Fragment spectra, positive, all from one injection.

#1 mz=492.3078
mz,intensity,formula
492.306,100,C24H47NO7P+ (precursor)
184.073,49,C5H15NO4P+
490.291,32,
104.108,25,C5H14NO+
431.217,17,
309.252,7,
432.221,6,
124.997,5,
453.757,4,
185.079,4,
244.893,4,
339.674,3,
459.332,3,
423.915,3,
Interpretation: Lipid: LPC 16:2 (C24H46NO7P, [M+H]+). Double-bond position and branching are not determined. Retention time: 398 s.

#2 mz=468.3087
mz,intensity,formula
468.308,100,C22H47NO7P+ (precursor)
184.073,52,C5H15NO4P+
104.106,23,C5H14NO+
125.000,5,C2H6O4P+
450.295,5,C22H45NO6P+ (H2O lost)
185.078,4,
285.244,3,C17H33O3+
105.110,2,
451.300,1,
Interpretation: Level 3: LPC 14:0 | C22H46NO7P | [M+H]+. Retention time: 394 s.

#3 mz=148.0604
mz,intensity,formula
148.060,100,C5H10NO4+ (precursor)
130.050,60,C5H8NO3+ (H2O lost)
84.044,46,C4H6NO+ (CH2O2 + H2O lost)
102.054,20,C4H8NO2+ (CH2O2 lost)
130.087,14,
131.052,5,
131.032,3,
84.081,2,
103.057,2,
85.027,2,C4H5O2+ (CH5NO2 lost)
131.089,2,
85.048,2,
Interpretation: C5H9NO4, seen as [M+H]+. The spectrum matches glutamic acid, NC(CCC(=O)O)C(=O)O (MSI level 2). (Organic acids and derivatives / Carboxylic acids and derivatives). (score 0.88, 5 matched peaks). Retention time: 19 s.

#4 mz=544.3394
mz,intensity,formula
184.074,100,C5H15NO4P+
544.341,28,C28H51NO7P+ (precursor)
361.271,15,C23H37O3+
106.049,10,C3H8NO3+
125.000,8,C2H6O4P+
185.073,7,
203.176,5,
88.037,5,
98.984,3,
528.265,3,
173.022,3,
155.011,3,
362.278,3,
137.099,3,
Interpretation: lysophosphatidylcholine; LPC 20:4; C28H50NO7P; [M+H]+. Retention time: 428 s.

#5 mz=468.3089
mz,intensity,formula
468.307,100,C22H47NO7P+ (precursor)
184.073,90,C5H15NO4P+
104.106,15,C5H14NO+
125.001,9,C2H6O4P+
185.078,7,
285.242,6,C17H33O3+
86.096,5,C5H12N+
450.295,4,C22H45NO6P+ (H2O lost)
435.179,2,
258.110,2,
105.113,2,
466.352,2,
Interpretation: lysophosphatidylcholine; LPC 14:0; C22H46NO7P; [M+H]+. Retention time: 398 s.

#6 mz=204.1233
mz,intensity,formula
204.123,100,C9H18NO4+ (precursor)
85.029,30,C4H5O2+
188.069,22,
146.056,14,
145.050,11,C6H9O4+ (C3H9N lost)
129.143,10,
112.112,9,C7H14N+ (C2H4O4 lost)
102.057,6,
179.038,5,
85.010,5,
142.065,4,
84.082,3,C5H10N+
147.035,3,
171.953,3,
Interpretation: Ion formula C9H18NO4+; adduct and structure open. Retention time: 25 s.

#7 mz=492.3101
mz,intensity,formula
492.307,100,C24H47NO7P+ (precursor)
184.073,78,C5H15NO4P+
104.106,30,C5H14NO+
185.077,23,
431.217,16,
125.000,14,C2H6O4P+
490.291,14,
422.116,11,
199.095,9,
302.012,9,
86.095,9,C5H12N+
154.047,8,
426.039,8,
254.975,8,
Interpretation: Lipid: LPC 16:2 (C24H46NO7P, [M+H]+). Retention time: 399 s.

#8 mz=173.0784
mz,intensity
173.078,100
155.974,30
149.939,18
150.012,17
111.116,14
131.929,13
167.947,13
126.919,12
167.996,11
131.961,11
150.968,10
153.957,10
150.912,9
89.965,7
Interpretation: Unknown. Retention time: 317 s.

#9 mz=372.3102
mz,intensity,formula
372.312,100,C21H42NO4+ (precursor)
85.029,32,C4H5O2+
144.102,10,C7H14NO2+
313.232,6,
336.753,5,
193.068,4,
210.940,3,
352.127,3,
326.663,3,
109.101,3,C8H13+
216.979,3,
314.241,3,
187.867,3,
212.208,3,
Interpretation: Ion formula C21H42NO4+; adduct and structure open. Class: Fatty Acyls. Retention time: 417 s.

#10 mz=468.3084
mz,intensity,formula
184.073,100,C5H15NO4P+
468.306,55,C22H47NO7P+ (precursor)
125.000,10,C2H6O4P+
185.076,8,
104.107,4,
86.097,4,
285.244,3,
271.834,3,
310.151,3,
408.088,3,
228.937,2,
407.786,2,
375.240,2,
215.130,2,
Interpretation: Fragments are those of a lysophosphatidylcholine. Mass fits LPC 14:0, C22H46NO7P, as [M+H]+. Retention time: 386 s.

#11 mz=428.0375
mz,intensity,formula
136.062,100,C5H6N5+
428.039,60,C10H16N5O10P2+ (precursor)
348.074,21,
119.034,9,
77.026,7,
137.068,7,
159.044,6,
203.139,6,
211.167,6,
312.040,5,
134.989,5,
200.000,5,
178.076,5,
188.923,5,
Interpretation: [M+H]+ of C10H15N5O10P2: Adenosine 3',5'-diphosphate, Nc1ncnc2c1ncn2C1OC(COP(=O)(O)O)C(OP(=O)(O)O)C1O, or an isomer much like it. Class: Purine nucleotides. Retention time: 28 s.
Structure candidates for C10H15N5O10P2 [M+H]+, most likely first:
Adenosine 5'-diphosphate, Nc1ncnc2c1ncn2C1OC(COP(=O)(O)OP(=O)(O)O)C(O)C1O, p=30%
Adenosine 3',5'-diphosphate, Nc1ncnc2c1ncn2C1OC(COP(=O)(O)O)C(OP(=O)(O)O)C1O, p=6%
Nc1ncnc2c1ncn2C1OC(COP(=O)(O)O)C(O)(P(=O)(O)O)C1O, p=3%
adenosine-2'-5'-diphosphate, Nc1ncnc2c1ncn2C1OC(COP(=O)(O)O)C(O)C1OP(=O)(O)O, p=3%
Nc1ncnc2c1ncn2C1OC(CO)C(OP(=O)(O)OP(=O)(O)O)C1O, p=3%
none of these, p=55%

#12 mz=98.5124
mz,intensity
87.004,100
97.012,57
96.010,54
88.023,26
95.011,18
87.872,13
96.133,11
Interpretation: Unassigned. Retention time: 317 s.

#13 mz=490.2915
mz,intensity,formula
490.290,100,C22H46NNaO7P+ (precursor)
431.217,73,C19H37NaO7P+ (C3H9N lost)
184.075,59,C12H10NO+
104.106,37,C5H14NO+
432.222,11,
86.095,10,C5H12N+
285.239,10,
159.011,7,
338.023,7,
309.197,6,
415.249,6,
488.310,6,
217.207,6,
237.051,6,
Interpretation: [M+Na]+ of LPC 14:0, C22H46NO7P. Retention time: 396 s.

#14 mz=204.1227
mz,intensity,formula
204.123,100,C9H18NO4+ (precursor)
85.028,21,C4H5O2+
145.049,11,C6H9O4+ (C3H9N lost)
188.071,6,
146.058,3,
86.031,3,
144.102,2,C7H14NO2+ (C2H4O2 lost)
102.054,1,C4H8NO2+
146.979,1,
102.037,1,
164.008,1,
118.067,1,
132.083,1,
Interpretation: Ion formula C9H18NO4+; adduct and structure open. Class: Carboxylic acids and derivatives. Retention time: 18 s.

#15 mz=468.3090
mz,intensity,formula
468.309,100,C22H47NO7P+ (precursor)
184.073,59,C5H15NO4P+
104.107,14,C5H14NO+
124.999,5,C2H6O4P+
450.298,4,C22H45NO6P+ (H2O lost)
285.244,3,C17H33O3+
185.075,3,
258.108,2,
86.096,2,
Interpretation: lysophosphatidylcholine; LPC 14:0; C22H46NO7P; [M+H]+. Retention time: 396 s.

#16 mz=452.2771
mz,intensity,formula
311.256,100,C19H35O3+
452.277,60,C21H43NO7P+ (precursor)
280.262,23,C18H34NO+
312.267,21,
434.266,21,C21H41NO6P+ (H2O lost)
218.954,17,
238.223,12,
303.081,10,
224.105,9,
393.134,9,
148.004,9,
408.986,8,
199.089,7,
285.305,7,
Interpretation: lysophosphatidylethanolamine; LPE 16:1; C21H42NO7P; [M+H]+. Retention time: 410 s.

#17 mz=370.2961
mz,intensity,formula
370.295,100,C21H40NO4+ (precursor)
268.263,35,C17H34NO+
85.028,18,C4H5O2+
311.221,5,C18H31O4+ (C3H9N lost)
269.267,5,
112.084,2,
149.127,2,
356.858,2,
117.091,2,C6H13O2+
360.025,1,
165.006,1,
368.279,1,
174.083,1,
182.942,1,
Interpretation: Lipid: CAR 14:1 (C21H39NO4, [M+H]+). Retention time: 389 s.

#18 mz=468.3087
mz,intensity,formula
468.309,100,C22H47NO7P+ (precursor)
184.074,56,C5H15NO4P+
104.107,21,C5H14NO+
125.000,4,C2H6O4P+
450.293,4,
185.075,4,
285.243,3,C17H33O3+
86.097,2,
258.113,2,
105.109,1,
Interpretation: Fragments are those of a lysophosphatidylcholine. Mass fits LPC 14:0, C22H46NO7P, as [M+H]+. Retention time: 395 s.

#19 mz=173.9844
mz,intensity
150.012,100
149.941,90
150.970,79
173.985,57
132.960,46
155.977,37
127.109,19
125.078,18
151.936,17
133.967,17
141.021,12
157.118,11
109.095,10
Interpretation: No confident match or formula. Retention time: 221 s.

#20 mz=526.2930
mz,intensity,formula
385.272,100,C25H37O3+
386.279,26,C21H41NO3P+
526.294,25,C27H45NO7P+ (precursor)
524.278,4,
387.277,4,
93.069,4,
131.086,3,
147.115,3,
119.086,2,
164.007,2,
Interpretation: Fragments are those of a lysophosphatidylethanolamine. Mass fits LPE 22:6, C27H44NO7P, as [M+H]+. Retention time: 425 s.

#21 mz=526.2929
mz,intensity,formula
526.292,100,C27H45NO7P+ (precursor)
385.275,37,C25H37O3+
508.281,18,C27H43NO6P+ (H2O lost)
524.274,10,
386.278,8,
354.282,5,C24H36NO+
481.233,5,C25H38O7P+ (C2H7N lost)
509.288,5,C27H44NO6P+•
311.237,2,C22H31O+
145.101,2,C11H13+
510.290,2,
131.084,2,
133.103,2,
129.070,2,C10H9+
Interpretation: Lipid: LPE 22:6 (C27H44NO7P, [M+H]+). Retention time: 431 s.

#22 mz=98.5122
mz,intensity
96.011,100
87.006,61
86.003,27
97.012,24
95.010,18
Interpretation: Not annotated. Retention time: 277 s.

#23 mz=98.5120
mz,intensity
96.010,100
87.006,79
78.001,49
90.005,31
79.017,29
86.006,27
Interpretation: Unassigned. Retention time: 302 s.

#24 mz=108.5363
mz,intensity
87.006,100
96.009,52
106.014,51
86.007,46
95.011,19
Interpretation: Not annotated. Retention time: 318 s.

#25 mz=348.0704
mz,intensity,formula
136.062,100,C5H6N5+
348.069,53,C10H15N5O7P+ (precursor)
137.046,45,
126.021,5,
138.050,4,
97.027,3,
173.023,3,
110.036,2,
119.031,2,
Interpretation: [M+H]+ of C10H14N5O7P: adenosine 5'-monophosphate, Nc1ncnc2c1ncn2C1OC(COP(=O)(O)O)C(O)C1O, or an isomer much like it. Class: Purine nucleotides. Retention time: 23 s.
Structure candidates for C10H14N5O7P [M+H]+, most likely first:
adenosine 5'-monophosphate, Nc1ncnc2c1ncn2C1OC(COP(=O)(O)O)C(O)C1O, p=46%
3'-AMP, Nc1ncnc2c1ncn2C1OC(CO)C(OP(=O)(O)O)C1O, p=11%
2'-Adenylic acid, Nc1ncnc2c1ncn2C1OC(CO)C(O)C1OP(=O)(O)O, p=10%
Nc1ncnc2c1ncn2C1(O)OCC(OCP(=O)(O)O)C1O, p=5%
7-(5-O-phosphono-ribofuranosyl)-7H-purin-2-amine, N=c1nc2ncn(C3OC(COP(=O)(O)O)C(O)C3O)c2c[nH]1, p=5%
none of these, p=23%

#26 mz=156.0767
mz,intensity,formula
156.076,100,C6H10N3O2+ (precursor)
110.072,45,C5H8N3+ (CH2O2 lost)
132.958,19,
145.076,6,
111.116,5,
128.128,5,
111.075,5,
150.967,4,
131.001,4,
97.102,4,
114.945,4,
139.111,3,
132.940,3,
136.937,3,
Interpretation: C6H10N3O2+; most likely C6H9N3O2 as [M+H]+. No structure assigned. Retention time: 25 s.
Structure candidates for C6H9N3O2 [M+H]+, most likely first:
histidine, NC(Cc1c[nH]cn1)C(=O)O, p=29%
Cc1ncc(N)n1CC(=O)O (in silico), p=5%
none of these, p=66%

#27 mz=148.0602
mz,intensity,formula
148.060,100,C5H10NO4+ (precursor)
130.050,58,C5H8NO3+ (H2O lost)
84.045,28,C4H6NO+ (CH2O2 + H2O lost)
102.055,13,C4H8NO2+ (CH2O2 lost)
130.086,6,
84.081,5,
131.051,3,
85.029,2,
85.046,2,
131.014,1,
103.058,1,
Interpretation: Best structure, with high confidence: glutamic acid, NC(CCC(=O)O)C(=O)O (C5H9NO4, [M+H]+). Retention time: 20 s.
Structure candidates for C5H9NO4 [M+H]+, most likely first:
glutamic acid, NC(CCC(=O)O)C(=O)O, p=93%
none of these, p=7%

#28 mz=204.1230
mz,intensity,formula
204.123,100,C9H18NO4+ (precursor)
85.029,24,C4H5O2+
188.071,21,
145.050,11,C6H9O4+ (C3H9N lost)
146.060,8,
102.036,3,
86.033,2,
118.066,2,C8H8N+ (CH10O4 lost)
129.139,2,
159.092,2,
144.105,1,
132.082,1,C9H10N+ (H8O4 lost)
115.054,1,C9H7+ (H11NO4 lost)
103.037,1,
Interpretation: Ion formula C9H18NO4+; adduct and structure open. Retention time: 19 s.

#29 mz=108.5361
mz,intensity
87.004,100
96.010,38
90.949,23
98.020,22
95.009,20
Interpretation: Unknown. Retention time: 165 s.

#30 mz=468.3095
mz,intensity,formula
468.307,100,C22H47NO7P+ (precursor)
184.074,78,
104.107,26,C5H14NO+
450.301,5,
125.000,4,C2H6O4P+
155.057,3,
453.290,3,
86.096,2,
185.074,2,
230.967,2,
109.097,2,
373.960,2,
446.441,2,
186.079,2,
Interpretation: Fragments are those of a lysophosphatidylcholine. Mass fits LPC 14:0, C22H46NO7P, as [M+H]+. The spectrum gives chain length, not branching or attachment site. Retention time: 399 s.

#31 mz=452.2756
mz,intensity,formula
311.261,100,
452.280,82,C21H43NO7P+ (precursor)
434.266,19,C21H41NO6P+ (H2O lost)
313.239,12,C18H33O4+
81.067,11,
181.159,11,C12H21O+
129.093,9,
333.174,9,
114.980,9,
353.194,9,
405.165,9,
344.975,8,
108.088,8,
139.117,8,
Interpretation: [M+H]+ of LPE 16:1, C21H42NO7P (rule-based lipid annotation). Retention time: 411 s.

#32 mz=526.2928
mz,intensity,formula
385.273,100,C25H37O3+
526.296,29,C27H45NO7P+ (precursor)
386.278,25,
524.273,10,
79.053,4,
164.009,4,C4H7NO4P+
119.086,4,
387.278,4,
131.084,3,
129.064,3,
95.086,2,
157.103,2,
173.129,2,
Interpretation: Lipid: LPE 22:6 (C27H44NO7P, [M+H]+). Retention time: 424 s.

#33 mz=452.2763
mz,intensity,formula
452.276,100,C21H43NO7P+ (precursor)
311.256,70,C19H35O3+
435.262,15,
342.068,13,
313.272,12,C19H37O3+
212.042,11,
434.273,10,
251.033,9,
362.861,9,
404.143,8,
83.020,8,
281.261,8,
311.856,8,
423.171,8,
Interpretation: Fragments are those of a lysophosphatidylethanolamine. Mass fits LPE 16:1, C21H42NO7P, as [M+H]+. Retention time: 408 s.

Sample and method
Instrument: maXis
Run type: pooled QC
Dataset: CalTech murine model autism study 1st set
